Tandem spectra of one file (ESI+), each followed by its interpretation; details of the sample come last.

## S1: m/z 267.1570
strong (>30%): 267.156 [C13H24NaO4+ (precursor)]
medium (5-30%): 99.044 [C5H7O2+ (loss of C8H17NaO2)] 249.112
weak (<5%): 109.065 [C7H9O+ (loss of C6H15NaO3)] 173.096 189.127 [C13H17O+ (loss of H7NaO3)] 191.107 231.138 249.147 [C13H22NaO3+ (loss of H2O)] 250.115
Annotation?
Ion C13H24NaO4+, likely [M+Na]+ of C13H24O4; structure open. Another ion of the same compound would help confirm this. RT = 2.6 min

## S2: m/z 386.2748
strong (>30%): 89.060 [C4H9O2+] 177.112 [C8H17O4+]
medium (5-30%): 87.045 [C4H7O2+] 131.070 [C6H11O3+] 133.086 235.154 369.248 [C17H37O8+ (loss of NH3)]
weak (<5%): 90.064 178.116 195.123
Which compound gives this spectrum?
Ion C17H40NO8+, likely [M+NH4]+ of C17H36O8; structure open. Likely class: Organooxygen compounds. RT = 2.6 min.
Structure candidates for C17H36O8 [M+NH4]+, most likely first: CC(O)COC(C)COC(C)COCCOCCOCCOCCO (in silico) (0.07); CC(CO)OCC(C)OCC(C)OCCOCCOCCOCCO (in silico) (0.06); something else (0.87)

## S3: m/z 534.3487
strong (>30%): 89.060 [C4H9O2+] 103.076 [C5H11O2+] 133.086 147.102 [C7H15O3+]
medium (5-30%): 87.045 [C4H7O2+] 104.079 177.112 [C8H17O4+] 517.322 [C23H49O12+ (loss of NH3)]
weak (<5%): 90.063 134.089
Annotation?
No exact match. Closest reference: dodecaethylene glycol, OCCOCCOCCOCCOCCOCCOCCOCCOCCOCCOCCOCCO ([M+NH4]+ 564.3590), shifted by -30.0106 (-CH2O). Likely C23H48O12, observed as [M+NH4]+. Treat the relationship as a lead only. RT = 2.6 min

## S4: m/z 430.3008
strong (>30%): 89.060 [C4H9O2+] 133.086
medium (5-30%): 87.045 [C4H7O2+] 134.089 177.112 [C8H17O4+] 221.138 [C10H21O5+] 413.275 [C19H41O9+ (loss of NH3)]
weak (<5%): 131.070 [C6H11O3+] 239.149 [C10H23O6+ (loss of C9H21NO3)] 279.181
Best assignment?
Ion C19H44NO9+, likely [M+NH4]+ of C19H40O9; structure open. Likely class: Organooxygen compounds. RT = 2.7 min.
Structure candidates for C19H40O9 [M+NH4]+, most likely first: CC(CO)OCC(C)OCC(C)OCCOCCOCCOCCOCCO (in silico) (0.15); CCCOCCOCCOCCOCCOCCOCCOCCOCCO (0.07); CC(C)OCCOCCOCCOCCOCCOCCOCCOCCO (0.04); CC(O)COC(C)COC(C)COCCOCCOCCOCCOCCO (in silico) (0.03); something else (0.71)

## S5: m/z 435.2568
strong (>30%): 435.256 [C19H40NaO9+ (precursor)]
medium (5-30%): 167.070 [C9H11O3+] 173.060 [C11H9O2+] 205.086 [C12H13O3+] 217.086 330.109
weak (<5%): 190.062 235.096 265.107 315.086
Best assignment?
Ion C19H40NaO9+, likely [M+Na]+ of C19H40O9; structure open. Likely class: Organooxygen compounds. Another ion of the same compound would help confirm this. RT = 2.7 min

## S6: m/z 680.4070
strong (>30%): 89.060 [C4H9O2+] 133.086
medium (5-30%): 87.045 [C4H7O2+] 117.055 [C5H9O3+] 177.112 [C8H17O4+] 205.107 [C9H17O5+]
weak (<5%): 90.064 117.091 [C6H13O2+] 131.070 [C6H11O3+] 134.089
What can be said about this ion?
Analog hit: HO-PEG14-OH | OCCOCCOCCOCCOCCOCCOCCOCCOCCOCCOCCOCCOCCOCCO | [M+NH4]+ | delta +27.9949 | +CO. That gives C29H58O16 ([M+NH4]+). The scaffold is a hypothesis. RT = 2.8 min

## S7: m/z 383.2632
strong (>30%): 89.060 [C4H9O2+] 133.086
medium (5-30%): 87.045 [C4H7O2+] 95.050 [C6H7O+] 99.044 [C5H7O2+] 107.086 [C8H11+] 109.065 [C7H9O+] 119.086 [C9H11+] 123.081 [C8H11O+] 191.128 [C9H19O4+ (loss of C9H20O4)]
Best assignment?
Ion C18H39O8+, likely [M+H]+ of C18H38O8; structure open. RT = 2.9 min

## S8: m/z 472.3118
strong (>30%): 87.045 [C4H7O2+] 89.060 [C4H9O2+] 129.091 [C7H13O2+] 133.086
medium (5-30%): 85.065 [C5H9O+] 102.092 117.091 [C6H13O2+] 173.117 [C9H17O3+] 177.112 [C8H17O4+] 455.285 [C21H43O10+ (loss of NH3)]
Best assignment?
Ion C21H46NO10+, likely [M+NH4]+ of C21H42O10; structure open. Likely class: Organooxygen compounds. RT = 2.9 min.
Structure candidates for C21H42O10 [M+NH4]+, most likely first: C=CCOCCOCCOCCOCCOCCOCCOCCOCCOCCO (0.46); something else (0.54)

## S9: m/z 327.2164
strong (>30%): 83.050 [C5H7O+] 93.070 [C7H9+] 95.050 [C6H7O+] 99.044 [C5H7O2+] 107.086 [C8H11+] 109.065 [C7H9O+] 125.096 [C8H13O+] 133.101 137.060 [C8H9O2+ (loss of C10H22O3)] 163.075
What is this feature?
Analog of Sterebin A (CC(=O)C=CC1C(C)(O)C(O)C(O)C2C(C)(C)CCCC21C); mass difference +15.9949, +O. Formula C18H30O5, [M+H]+. The link is tentative. RT = 3.0 min

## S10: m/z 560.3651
strong (>30%): 87.045 [C4H7O2+] 89.060 [C4H9O2+] 129.091 [C7H13O2+] 133.086
medium (5-30%): 85.065 [C5H9O+] 117.091 [C6H13O2+] 137.060 [C8H9O2+] 173.117 [C9H17O3+] 177.112 [C8H17O4+] 543.337 [C25H51O12+ (loss of NH3)]
Identity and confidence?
Ion C25H54NO12+, likely [M+NH4]+ of C25H50O12; structure open. RT = 3.0 min.
Structure candidates for C25H50O12 [M+NH4]+, most likely first: C=CCOCCOCCOCCOCCOCCOCCOCCOCCOCCOCCOCCO (0.44); CC(C)(C)OC(=O)CCOCCOCCOCCOCCOCCOCCOCCOCCOCCO (0.05); C=C(C)OCCOCCOCCOCCOCCOCCOCCOCCOCCOCCOCCO (in silico) (0.03); something else (0.48)

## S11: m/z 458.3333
strong (>30%): 89.060 [C4H9O2+] 133.086
medium (5-30%): 134.089 191.128 [C9H19O4+]
weak (<5%): 87.045 [C4H7O2+] 103.076 117.091 249.169
What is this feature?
Ion C21H48NO9+, likely [M+NH4]+ of C21H44O9; structure open. Likely class: Organooxygen compounds. RT = 3.2 min.
Structure candidates for C21H44O9 [M+NH4]+, most likely first: CC(CO)OCC(C)OCC(C)OCC(C)OCC(C)OCCOCCOCCO (in silico) (0.09); CC(O)COC(C)COC(C)COC(C)COC(C)COCCOCCOCCO (in silico) (0.04); something else (0.87)

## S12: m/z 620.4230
strong (>30%): 89.060 [C4H9O2+] 133.086
medium (5-30%): 83.086 87.045 [C4H7O2+] 90.064 131.070 [C6H11O3+] 134.089 177.112 [C8H17O4+]
weak (<5%): 221.138 [C10H21O5+] 503.306 [C22H47O12+ (loss of C6H15NO)]
Best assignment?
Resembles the [M+NH4]+ spectrum of dodecaethylene glycol (OCCOCCOCCOCCOCCOCCOCCOCCOCCOCCOCCOCCO, m/z 564.3590); the precursor differs by +C4H8. Likely C28H58O13, observed as [M+NH4]+. The scaffold is a hypothesis. RT = 3.2 min

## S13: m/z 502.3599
strong (>30%): 89.060 [C4H9O2+] 133.086 177.112 [C8H17O4+]
medium (5-30%): 87.045 [C4H7O2+] 235.154 [C11H23O5+]
weak (<5%): 90.064 117.091 131.070 [C6H11O3+] 178.115 195.123
What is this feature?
Ion C23H52NO10+, likely [M+NH4]+ of C23H48O10; structure open. Likely class: Organooxygen compounds. RT = 3.2 min.
Structure candidates for C23H48O10 [M+NH4]+, most likely first: CC(CO)OCC(C)OCC(C)OCC(C)OCC(C)OCCOCCOCCOCCO (in silico) (0.09); CC(O)COC(C)COC(C)COC(C)COC(C)COCCOCCOCCOCCO (in silico) (0.08); something else (0.83)

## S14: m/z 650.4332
strong (>30%): 89.060 [C4H9O2+] 133.086
medium (5-30%): 87.045 [C4H7O2+] 87.081 [C5H11O+] 117.091 [C6H13O2+] 131.107 [C7H15O2+] 175.133 [C9H19O3+] 177.112 [C8H17O4+]
weak (<5%): 90.063 131.070
Identity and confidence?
Ion C29H64NO14+, likely [M+NH4]+ of C29H60O14; structure open. RT = 3.2 min.
Structure candidates for C29H60O14 [M+NH4]+, most likely first: CCCOCCOCCOCCOCCOCCOCCOCCOCCOCCOCCOCCOCCOCCO (in silico) (0.09); CC(C)OCCOCCOCCOCCOCCOCCOCCOCCOCCOCCOCCOCCOCCO (in silico) (0.06); something else (0.85)

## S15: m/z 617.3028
strong (>30%): 85.029 [C4H5O2+] 127.039 [C6H7O3+] 145.050 [C6H9O4+]
medium (5-30%): 86.032 91.039 [C3H7O3+] 97.029 [C5H5O2+] 99.044 [C5H7O2+] 109.029 [C6H5O2+] 146.053 163.060 [C6H11O5+]
Which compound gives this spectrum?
Ion C26H49O16+, likely [M+H]+ of C26H48O16; structure open. RT = 3.3 min

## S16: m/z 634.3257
strong (>30%): 85.029 [C4H5O2+] 127.039 [C6H7O3+] 145.049 [C6H9O4+]
medium (5-30%): 89.060 [C4H9O2+] 91.039 [C3H7O3+] 97.029 [C5H5O2+] 109.029 [C6H5O2+] 146.053 163.060 [C6H11O5+] 325.113 [C12H21O10+]
Which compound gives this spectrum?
Ion C26H52NO16+, likely [M+NH4]+ of C26H48O16; structure open. RT = 3.3 min.
Structure candidates for C26H48O16 [M+NH4]+, most likely first: CCCCCCCCOC1OC(COC2OC(COC3OC(CO)C(O)C(O)C3O)C(O)C(O)C2O)C(O)C(O)C1O (0.09); CCCCCCCCOC1OC(COC2OC(CO)C(O)C(O)C2O)C(O)C(OC2OC(CO)C(O)C(O)C2O)C1O (0.07); CCCCCCCCOC1OC(CO)C(OC2OC(CO)C(OC3OC(CO)C(O)C(O)C3O)C(O)C2O)C(O)C1O (0.04); something else (0.80)

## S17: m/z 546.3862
strong (>30%): 89.060 [C4H9O2+] 133.086
medium (5-30%): 87.045 [C4H7O2+] 134.089 177.112 [C8H17O4+] 221.138 [C10H21O5+]
weak (<5%): 90.063 117.091 131.070 [C6H11O3+] 239.149 [C10H23O6+]
Which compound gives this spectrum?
Ion C25H56NO11+, likely [M+NH4]+ of C25H52O11; structure open. Likely class: Organooxygen compounds. RT = 3.3 min.
Structure candidates for C25H52O11 [M+NH4]+, most likely first: CC(CO)OCC(C)OCC(C)OCC(C)OCC(C)OCCOCCOCCOCCOCCO (in silico) (0.11); CC(O)COC(C)COC(C)COC(C)COC(C)COCCOCCOCCOCCOCCO (in silico) (0.05); something else (0.84)

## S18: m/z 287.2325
strong (>30%): 101.060 [C5H9O2+ (loss of C10H22N2O)] 115.087 [C5H11N2O+ (loss of C10H20O2)] 198.185 [C12H24NO+ (loss of C3H7NO2)]
medium (5-30%): 83.086 [C6H11+] 111.044 [C6H7O2+ (loss of C9H24N2O)] 116.071 [C5H10NO2+ (loss of C10H21NO)] 129.055 [C6H9O3+ (loss of C9H22N2)] 147.065 259.238 [C14H31N2O2+ (loss of CO)] 269.222 [C15H29N2O2+ (loss of H2O)]
Best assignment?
Ion C15H31N2O3+, likely [M+H]+ of C15H30N2O3; structure open. RT = 4.1 min

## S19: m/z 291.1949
strong (>30%): 81.070 [C6H9+] 93.070 [C7H9+ (loss of C11H18O3)] 95.086 [C7H11+ (loss of C11H16O3)] 107.086 [C8H11+ (loss of C10H16O3)] 121.101 [C9H13+ (loss of C9H14O3)] 123.081 [C8H11O+ (loss of C10H16O2)] 135.080 [C9H11O+ (loss of C9H16O2)] 273.185 [C18H25O2+ (loss of H2O)] 275.205 291.195 [C18H27O3+ (precursor)]
Which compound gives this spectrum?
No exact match. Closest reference: 1,7,7-Trimethyl-1,2,3,3a,5a,6,7,8-Octahydrocyclopenta[c]pentalene-4-Carboxylic Acid, CC1CCC2C(C(=O)O)=CC3CC(C)(C)CC132 ([M+H]+ 235.1693), shifted by +56.0262 (+C3H4O). So [M+H]+ of C18H26O3. Treat the relationship as a lead only. RT = 4.5 min

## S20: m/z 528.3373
strong (>30%): 85.029 [C4H5O2+] 127.039 [C6H7O3+] 145.049 [C6H9O4+]
medium (5-30%): 87.045 91.039 [C3H7O3+] 97.029 [C5H5O2+] 99.044 [C5H7O2+] 109.029 [C6H5O2+] 146.053 163.060 [C6H11O5+]
What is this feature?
[M+NH4]+ of C24H46O11; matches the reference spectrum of CCCCCCCCCCCCOC1OC(CO)C(OC2OC(CO)C(O)C(O)C2O)C(O)C1O. Branching and double-bond position are not determined by this spectrum. RT = 4.6 min

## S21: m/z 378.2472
strong (>30%): 99.081 [C6H11O+] 125.096 [C8H13O+] 173.117 [C9H17O3+] 189.112 [C9H17O4+ (loss of C9H19NO3)] 227.127 343.211 [C18H31O6+ (loss of H2O + NH3)]
medium (5-30%): 95.086 [C7H11+] 97.102 [C7H13+] 107.086 [C8H11+] 344.215
Annotation?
The ion is C18H36NO7+. Likely class: Glycerolipids. RT = 4.6 min

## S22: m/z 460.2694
strong (>30%): 119.086 [C9H11+]
medium (5-30%): 81.070 107.086 [C8H11+] 120.089 125.096 135.080 [C9H11O+] 415.210 [C24H31O6+ (loss of C2H7N)]
weak (<5%): 89.060 95.086 109.101
What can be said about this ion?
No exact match. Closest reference: Eplerenone, COC(=O)C1C=C2CC(=O)CCC2(C)C23OC2CC2(C)C(CCC24CCC(=O)O4)C13 ([M+NH4]+ 432.2381), shifted by +28.0313 (+C2H4). Likely C26H34O6, observed as [M+NH4]+. The link is tentative. RT = 4.9 min

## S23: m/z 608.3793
strong (>30%): 89.060 [C4H9O2+] 97.102 [C7H13+] 107.086 [C8H11+] 125.000 [C2H6O4P+] 125.096 [C8H13O+] 133.086 169.028 189.112 [C9H17O4+] 227.127 [C12H19O4+] 591.351 [C26H56O12P+ (loss of NH3)]
What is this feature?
Ion C26H59NO12P+, likely [M+NH4]+ of C26H55O12P; structure open. RT = 4.9 min.
Structure candidates for C26H55O12P [M+NH4]+, most likely first: CCCCCCCCCCOCCOCCOCCOCCOCCOCCOCCOCCOP(=O)(O)O (in silico) (0.13); something else (0.87)

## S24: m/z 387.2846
strong (>30%): 115.087 [C5H11N2O+] 254.248 [C16H32NO+ (loss of C4H7NO4)]
medium (5-30%): 93.070 [C7H9+] 111.081 [C7H11O+] 116.071 [C5H10NO2+] 116.090 133.097 255.252 325.285 [C19H37N2O2+ (loss of CH2O3)] 341.131
Annotation?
Ion C20H39N2O5+, likely [M+H]+ of C20H38N2O5; structure open. RT = 5.0 min.
Structure candidates for C20H38N2O5 [M+H]+, most likely first: NCCCC(NC(=O)CCCCCCCCCCCCCC(=O)O)C(=O)O (in silico) (0.10); 2-(16-aminohexadecanoylamino)butanedioic acid, NCCCCCCCCCCCCCCCC(=O)NC(CC(=O)O)C(=O)O (0.06); something else (0.84)

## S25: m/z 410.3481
strong (>30%): 85.102 [C6H13+] 89.060 133.086
medium (5-30%): 117.091 [C6H13O2+] 171.174 [C11H23O+] 177.112 195.123 [C8H19O5+] 229.216 239.149 [C10H23O6+ (loss of C11H25N)] 393.320 [C21H45O6+ (loss of NH3)]
Identity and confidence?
Ion C21H48NO6+, likely [M+NH4]+ of C21H44O6; structure open. Likely class: Organooxygen compounds. RT = 5.4 min.
Structure candidates for C21H44O6 [M+NH4]+, most likely first: 2-[2-[2-[2-(2-undecoxyethoxy)ethoxy]ethoxy]ethoxy]ethanol, CCCCCCCCCCCOCCOCCOCCOCCOCCO (0.11); CCCCCCCCCCOCC(C)OCCOCCOCCOCCO (in silico) (0.06); CCCCCCCCCCOCCCOCCOCCOCCOCCO (in silico) (0.05); something else (0.78)

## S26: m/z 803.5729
strong (>30%): 89.060 [C4H9O2+] 133.086
medium (5-30%): 85.102 [C6H13+] 87.045 [C4H7O2+] 117.091 [C6H13O2+] 177.112 [C8H17O4+] 255.232 [C16H31O2+]
weak (<5%): 90.063 97.102 131.070
What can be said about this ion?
The ion is C40H83O15+. Likely class: Organooxygen compounds. RT = 5.5 min

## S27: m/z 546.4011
strong (>30%): 89.060 133.086 451.363
medium (5-30%): 85.102 [C6H13+] 121.065 [C8H9O+] 165.091 [C10H13O2+] 177.112 247.205 [C17H27O+] 291.232 [C19H31O2+] 403.232 [C20H35O8+ (loss of C9H21N)]
Annotation?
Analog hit: Nonoxynol-9 | CCCCCCCCCc1ccc(OCCOCCOCCOCCOCCOCCOCCOCCOCCO)cc1 | [M+NH4]+ | delta -88.0524 | -C4H8O2. Ion C29H56NO8+, neutral C29H52O8. Treat the relationship as a lead only. RT = 5.5 min

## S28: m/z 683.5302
strong (>30%): 85.102 [C6H13+] 89.060 [C4H9O2+]
medium (5-30%): 87.045 [C4H7O2+] 97.102 [C7H13+] 99.117 [C7H15+] 117.091 [C6H13O2+] 133.086 177.112 [C8H17O4+] 257.247 [C16H33O2+] 301.273 [C18H37O3+]
What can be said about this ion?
Ion C36H75O11+, likely [M+H]+ of C36H74O11; structure open. Likely class: Organooxygen compounds. RT = 5.8 min.
Structure candidates for C36H74O11 [M+H]+, most likely first: CCCCCCCCCCCCOCCOCCOCCOCCOCCOCCOCCOCCOCCOCCOCCCC (0.07); CCCCCCCCCCCCCCCCOCCOCCOCCOCCOCCOCCOCCOCCOCCOCCO (0.04); CCCCCCCCCCCCOCCOCC(C)OCC(C)OCC(C)OCC(C)OCCOCCOCCOCCOCCO (in silico) (0.04); CCCCCCCCCCCCOCC(C)OCC(C)OCC(C)OCC(C)OCCOCCOCCOCCOCCOCCO (0.03); something else (0.82)

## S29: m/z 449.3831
strong (>30%): 89.060
medium (5-30%): 85.102 [C6H13+] 87.045 [C4H7O2+] 97.102 [C7H13+] 131.107 [C7H15O2+] 257.247 [C16H33O2+ (loss of C9H20O4)] 283.263
weak (<5%): 90.064 147.101 315.289 [C19H39O3+ (loss of C6H14O3)]
What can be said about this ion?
Ion C25H53O6+, likely [M+H]+ of C25H52O6; structure open. RT = 5.8 min

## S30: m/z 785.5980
strong (>30%): 85.102 [C6H13+] 89.060 [C4H9O2+] 117.091 [C6H13O2+]
medium (5-30%): 87.045 [C4H7O2+] 97.102 [C7H13+] 99.117 [C7H15+] 111.117 [C8H15+] 133.086 177.112 [C8H17O4+] 257.247 [C16H33O2+]
Which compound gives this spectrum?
Ion C41H85O13+, likely [M+H]+ of C41H84O13; structure open. Likely class: Organooxygen compounds. RT = 5.9 min

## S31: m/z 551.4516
strong (>30%): 85.102 [C6H13+] 89.060
medium (5-30%): 87.045 [C4H7O2+] 97.102 [C7H13+] 99.117 [C7H15+] 111.117 [C8H15+] 117.091 [C6H13O2+] 169.195 [C12H25+] 257.247 [C16H33O2+] 301.273 [C18H37O3+]
Identity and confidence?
Ion C30H63O8+, likely [M+H]+ of C30H62O8; structure open. Likely class: Organooxygen compounds. RT = 5.9 min

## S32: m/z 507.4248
strong (>30%): 89.060
medium (5-30%): 85.102 [C6H13+] 87.045 [C4H7O2+] 90.063 97.102 [C7H13+] 131.107 [C7H15O2+] 257.247 [C16H33O2+]
weak (<5%): 117.091 [C6H13O2+] 147.102 315.289 [C19H39O3+ (loss of C9H20O4)]
What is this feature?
Ion C28H59O7+, likely [M+H]+ of C28H58O7; structure open. Likely class: Organooxygen compounds. RT = 5.9 min

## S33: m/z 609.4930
strong (>30%): 85.102 [C6H13+] 89.060
medium (5-30%): 87.045 [C4H7O2+] 97.102 [C7H13+] 99.117 [C7H15+] 111.117 [C8H15+] 117.091 [C6H13O2+] 169.195 [C12H25+] 171.138 [C10H19O2+] 213.221 [C14H29O+]
Identity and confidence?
The ion is C33H69O9+. Another ion of the same compound would help confirm this. RT = 6.0 min

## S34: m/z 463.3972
strong (>30%): 85.102 [C6H13+] 87.081 [C5H11O+] 89.060 103.076 [C5H11O2+]
medium (5-30%): 83.086 [C6H11+] 97.102 [C7H13+] 99.117 [C7H15+] 111.117 [C8H15+] 117.091 [C6H13O2+] 271.263 [C17H35O2+ (loss of C9H20O4)]
What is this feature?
Ion C26H55O6+, likely [M+H]+ of C26H54O6; structure open. RT = 6.0 min

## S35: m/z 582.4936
strong (>30%): 85.102 [C6H13+] 89.060
medium (5-30%): 87.045 [C4H7O2+] 117.091 [C6H13O2+] 131.107 [C7H15O2+] 133.086 177.112 257.247 [C16H33O2+] 285.279 [C18H37O2+] 315.289 [C19H39O3+]
Which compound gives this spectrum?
Ion C31H68NO8+, likely [M+NH4]+ of C31H64O8; structure open. RT = 6.1 min

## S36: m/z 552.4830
strong (>30%): 85.102 [C6H13+] 89.060 117.091 [C6H13O2+] 285.279 [C18H37O2+]
medium (5-30%): 97.102 [C7H13+] 99.117 [C7H15+] 113.133 [C8H17+] 131.107 [C7H15O2+] 169.195 [C12H25+] 227.237 [C15H31O+]
Which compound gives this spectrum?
Ion C30H66NO7+, likely [M+NH4]+ of C30H62O7; structure open. Likely class: Organooxygen compounds. RT = 6.3 min.
Structure candidates for C30H62O7 [M+NH4]+, most likely first: CCCCCCCCCCCCOCC(C)OCC(C)OCC(C)OCC(C)OCC(C)OCC(C)O (0.43); something else (0.57)

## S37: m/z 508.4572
strong (>30%): 85.102 [C6H13+] 87.081 [C5H11O+] 89.060 97.102 [C7H13+] 103.076 [C5H11O2+] 133.086 299.294
medium (5-30%): 83.086 [C6H11+] 111.117 [C8H15+] 117.091 [C6H13O2+]
What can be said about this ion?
Ion C28H62NO6+, likely [M+NH4]+ of C28H58O6; structure open. Likely class: Organooxygen compounds. RT = 6.3 min

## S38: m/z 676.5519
strong (>30%): 81.070 [C6H9+] 95.086 [C7H11+] 379.284 [C23H39O4+]
medium (5-30%): 93.070 [C7H9+] 109.102 [C8H13+] 121.101 [C9H13+] 123.117 [C9H15+] 263.237 [C18H31O+] 380.287 599.503 [C39H67O4+ (loss of C2H7NO2)]
Identity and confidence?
Ion formula probably C41H74NO6+. RT = 6.7 min

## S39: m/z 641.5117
strong (>30%): 641.511 [C39H70NaO5+ (precursor)]
weak (<5%): 81.070 [C6H9+] 83.086 [C6H11+] 89.060 95.086 [C7H11+] 303.230 [C18H32NaO2+] 337.273 339.289 359.256 [C21H36NaO3+] 361.272 [C21H38NaO3+]
Best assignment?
Ion C39H70NaO5+, likely [M+Na]+ of C39H70O5; structure open. Likely class: Glycerolipids. RT = 7.0 min

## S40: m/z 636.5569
strong (>30%): 81.070 [C6H9+] 95.086 [C7H11+] 337.273 [C21H37O3+] 339.289 [C21H39O3+] 601.519 [C39H69O4+ (loss of H2O + NH3)]
medium (5-30%): 83.086 [C6H11+] 109.101 [C8H13+] 338.277 340.292 602.522
What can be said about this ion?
Head-group and chain ions give diacylglycerol: DG 18:1_18:2, C39H70O5, [M+NH4]+. RT = 7.0 min

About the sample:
Listed for the study as a whole: Homo sapiens, environmental samples
Acquired on: Orbitrap (Q-Exactive)
Preparation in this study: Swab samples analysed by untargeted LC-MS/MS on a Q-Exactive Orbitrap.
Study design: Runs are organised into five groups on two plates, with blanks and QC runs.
Material: swab
